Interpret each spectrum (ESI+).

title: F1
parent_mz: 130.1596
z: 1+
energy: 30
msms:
  74.0966: 5  # C4H12N+ (loss of C4H8)
  86.0966: 2
  88.1124: 79  # C5H14N+ (loss of C3H6)
  130.1595: 100  # C8H20N+ (precursor)
Annotation: Composition C8H20N+; not identified further. Class: Organonitrogen compounds. (p = 1.00). Retention 83 s.

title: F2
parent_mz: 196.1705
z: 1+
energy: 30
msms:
  81.0700: 1  # C6H9+
  84.0447: 1  # C4H6NO+
  95.0858: 1  # C7H11+
  196.1703: 100  # C12H22NO+ (precursor)
Annotation: Composition C12H22NO+; not identified further. (p = 1.00). Retention 81 s.

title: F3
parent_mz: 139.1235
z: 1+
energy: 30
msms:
  96.0512: 2
  97.0763: 2  # C5H9N2+ (loss of C3H6)
  98.0966: 8  # C6H12N+ (loss of C2H3N)
  110.0844: 3
  111.0919: 12  # C6H11N2+ (loss of C2H4)
  139.1235: 100  # C8H15N2+ (precursor)
Annotation: Composition C8H15N2+; not identified further. (p = 1.00). Retention 83 s.

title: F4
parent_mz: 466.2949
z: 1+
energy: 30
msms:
  135.0014: 6
  184.2243: 6
  199.8182: 8
  199.8368: 11
  262.9230: 11
  325.2746: 100  # C20H37O3+
  328.2552: 6
  387.4139: 6
Annotation: Fragments are those of a lysophosphatidylethanolamine. Mass fits LPE 17:1, C22H44NO7P, as [M+H]+. Retention 82 s.

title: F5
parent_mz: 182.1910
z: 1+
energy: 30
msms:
  83.0860: 6  # C6H11+ (loss of C6H13N)
  100.1123: 10  # C6H14N+ (loss of C6H10)
  100.9071: 1
  139.1236: 2
  182.1910: 100  # C12H24N+ (precursor)
Annotation: Composition C12H24N+; not identified further. (p = 1.00). Retention 82 s.

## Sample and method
Species: Homo sapiens
MS platform: Thermo Q Exactive Plus Orbitrap
Method: CSH, positive mode
Material: jejunum lumen supernatant
Time: time point 19
Sample: factor: Time point 19
Dataset: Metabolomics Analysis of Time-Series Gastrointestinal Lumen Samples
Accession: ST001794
